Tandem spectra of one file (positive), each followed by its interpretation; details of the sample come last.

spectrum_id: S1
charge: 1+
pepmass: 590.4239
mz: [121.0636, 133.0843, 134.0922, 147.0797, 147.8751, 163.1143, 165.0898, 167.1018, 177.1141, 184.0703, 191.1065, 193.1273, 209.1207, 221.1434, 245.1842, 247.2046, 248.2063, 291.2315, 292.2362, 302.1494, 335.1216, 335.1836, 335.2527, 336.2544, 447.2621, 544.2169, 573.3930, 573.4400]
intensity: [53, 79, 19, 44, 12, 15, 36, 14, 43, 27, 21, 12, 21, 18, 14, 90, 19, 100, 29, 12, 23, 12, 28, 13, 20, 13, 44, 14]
assignment: ["C8H9O+", null, null, "C10H11O+", null, null, "C10H13O2+", null, null, null, "C12H15O2+", null, null, null, null, "C17H27O+", null, "C19H31O2+", null, null, null, null, null, null, null, null, "C31H57O9+ (NH3 lost)", null]
Interpretation: The ion is C31H60NO9+. Class: Benzene and substituted derivatives. tR 6.8 min.

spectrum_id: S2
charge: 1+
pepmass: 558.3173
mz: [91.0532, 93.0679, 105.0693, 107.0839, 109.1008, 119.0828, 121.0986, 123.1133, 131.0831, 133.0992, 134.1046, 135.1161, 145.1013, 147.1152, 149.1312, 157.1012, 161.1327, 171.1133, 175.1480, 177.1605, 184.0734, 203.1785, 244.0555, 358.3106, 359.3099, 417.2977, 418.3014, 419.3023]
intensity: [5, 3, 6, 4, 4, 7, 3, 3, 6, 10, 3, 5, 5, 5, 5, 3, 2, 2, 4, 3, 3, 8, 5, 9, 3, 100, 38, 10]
assignment: ["C7H7+", null, "C8H9+", "C8H11+", null, null, null, null, null, "C10H13+", null, "C10H15+", "C11H13+", "C11H15+", "C11H17+", null, null, null, "C13H19+", null, null, "C15H23+", "C6H15NO7P+", "C24H40NO+", null, "C26H41O4+", null, null]
Interpretation: The ion is C28H49NO8P+. Class: Glycerophospholipids. tR 6.7 min.

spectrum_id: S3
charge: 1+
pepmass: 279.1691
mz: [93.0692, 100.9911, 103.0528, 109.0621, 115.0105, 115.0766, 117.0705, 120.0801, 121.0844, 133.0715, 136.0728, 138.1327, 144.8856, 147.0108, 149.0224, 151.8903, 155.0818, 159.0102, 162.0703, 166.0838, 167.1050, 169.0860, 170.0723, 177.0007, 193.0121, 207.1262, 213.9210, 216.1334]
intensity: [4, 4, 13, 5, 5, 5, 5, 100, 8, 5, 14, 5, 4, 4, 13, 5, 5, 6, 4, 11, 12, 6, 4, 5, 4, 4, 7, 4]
assignment: ["C7H9+", null, "C8H7+", null, null, null, "C9H9+", "C8H10N+", null, null, null, null, null, null, "C8H5O3+", null, "C7H11N2O2+", null, null, null, "C10H15O2+", "C9H13O3+", null, null, null, null, null, null]
Interpretation: Likely formula C15H22N2O3 ([M+H]+, ion C15H23N2O3+). Class: Carboxylic acids and derivatives. tR 2.6 min.

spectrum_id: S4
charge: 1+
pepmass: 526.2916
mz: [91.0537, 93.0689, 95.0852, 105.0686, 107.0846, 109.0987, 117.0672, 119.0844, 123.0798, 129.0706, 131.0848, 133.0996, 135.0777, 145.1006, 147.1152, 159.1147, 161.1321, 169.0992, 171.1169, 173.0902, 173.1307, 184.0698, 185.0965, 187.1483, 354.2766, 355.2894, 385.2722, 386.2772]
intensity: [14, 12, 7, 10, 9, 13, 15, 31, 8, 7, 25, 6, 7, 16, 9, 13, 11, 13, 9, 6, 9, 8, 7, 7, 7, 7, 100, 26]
assignment: ["C7H7+", "C7H9+", "C7H11+", "C8H9+", "C8H11+", null, null, "C9H11+", "C8H11O+", null, "C10H11+", "C10H13+", null, "C11H13+", "C11H15+", "C12H15+", "C12H17+", null, "C13H15+", null, "C13H17+", null, "C13H13O+", "C14H19+", null, null, "C25H37O3+", null]
Interpretation: The ion is C27H45NO7P+. Class: Glycerophospholipids. tR 5.6 min.

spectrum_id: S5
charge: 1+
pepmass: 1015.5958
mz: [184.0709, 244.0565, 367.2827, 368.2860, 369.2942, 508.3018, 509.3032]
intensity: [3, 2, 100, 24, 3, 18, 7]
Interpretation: The ion is C48H93N2O16P2+. Class: Glycerophospholipids. tR 6.5 min.
Possible structures for C24H46NO8P [2M+H]+ (probability): CCCCCCCCC=CCCCCCCCC(=O)OCC(COP(=O)(O)OCCN)OC=O (in silico), p=0.13 | CCCCCCCCC=CCCCCCCCC(=O)OC(COC=O)COP(=O)(O)OCCN (in silico), p=0.08 | none of these, p=0.79

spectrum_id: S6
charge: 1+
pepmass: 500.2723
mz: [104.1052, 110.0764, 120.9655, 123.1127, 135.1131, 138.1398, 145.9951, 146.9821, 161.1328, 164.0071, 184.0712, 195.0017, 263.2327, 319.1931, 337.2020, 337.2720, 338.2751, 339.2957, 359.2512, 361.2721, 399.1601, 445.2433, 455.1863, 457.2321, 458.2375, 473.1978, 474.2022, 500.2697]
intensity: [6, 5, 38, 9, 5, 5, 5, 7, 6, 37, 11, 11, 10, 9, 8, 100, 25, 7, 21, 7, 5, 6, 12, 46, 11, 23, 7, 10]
assignment: ["C5H14NO+", null, null, null, null, null, null, "C2H5NaO4P+", "C12H17+", "C2H8NNaO4P+", null, "C3H9NaO6P+", "C16H32NaO+", null, null, null, null, null, "C21H36NaO3+", null, null, null, null, "C21H39NaO7P+ (C2H5N lost)", null, null, null, "C23H44NNaO7P+ precursor"]
Interpretation: The ion is C23H44NNaO7P+. Class: Glycerophospholipids. tR 5.5 min.

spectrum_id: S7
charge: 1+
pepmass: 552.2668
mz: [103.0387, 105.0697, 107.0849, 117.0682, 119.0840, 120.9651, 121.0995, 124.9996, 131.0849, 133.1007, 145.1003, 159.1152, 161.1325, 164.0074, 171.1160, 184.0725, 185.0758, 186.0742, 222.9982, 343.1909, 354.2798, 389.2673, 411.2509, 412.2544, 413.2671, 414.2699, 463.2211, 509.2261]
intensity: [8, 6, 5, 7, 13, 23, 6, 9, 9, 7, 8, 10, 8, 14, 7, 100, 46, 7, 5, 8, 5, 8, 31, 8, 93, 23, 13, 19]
assignment: ["C4H7O3+", "C8H9+", "C8H11+", null, "C9H11+", null, null, null, "C10H11+", "C10H13+", "C11H13+", "C12H15+", "C12H17+", "C2H8NNaO4P+", "C13H15+", null, null, null, null, "C21H27O4+", "C24H36NO+", null, null, null, null, null, null, "C24H39NaO8P+ (C2H5N lost)"]
Interpretation: The ion is C26H44NNaO8P+. Class: Glycerophospholipids. Another ion of the same compound would help confirm this. tR 6.0 min.

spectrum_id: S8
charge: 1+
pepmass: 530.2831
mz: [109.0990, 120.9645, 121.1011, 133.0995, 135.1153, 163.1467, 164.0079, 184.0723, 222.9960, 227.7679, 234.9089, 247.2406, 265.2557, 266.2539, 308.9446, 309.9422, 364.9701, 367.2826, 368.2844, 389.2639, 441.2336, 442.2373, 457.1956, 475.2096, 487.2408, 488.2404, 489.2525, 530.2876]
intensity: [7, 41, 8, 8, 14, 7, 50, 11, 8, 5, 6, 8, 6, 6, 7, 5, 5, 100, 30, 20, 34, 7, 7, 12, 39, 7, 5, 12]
assignment: [null, null, "C9H13+", "C10H13+", "C10H15+", "C12H19+", "C2H8NNaO4P+", null, "C4H9NaO7P+", null, null, "C18H31+", null, null, null, null, null, null, null, "C22H38NaO4+", "C21H39NaO6P+ (C3H7NO2 lost)", null, "C20H35NaO8P+ (C4H11N lost)", null, "C22H41NaO8P+ (C2H5N lost)", null, "C22H43NaO8P+ (C2H3N lost)", "C24H46NNaO8P+ precursor"]
Interpretation: The ion is C24H46NNaO8P+. Class: Glycerophospholipids. tR 6.5 min.

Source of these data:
Organism or sample type: Homo sapiens
Instrument: maXis
Sample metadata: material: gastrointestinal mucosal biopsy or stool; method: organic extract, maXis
Study: Human dataset
Keywords: Human, Gastrointestinal tract
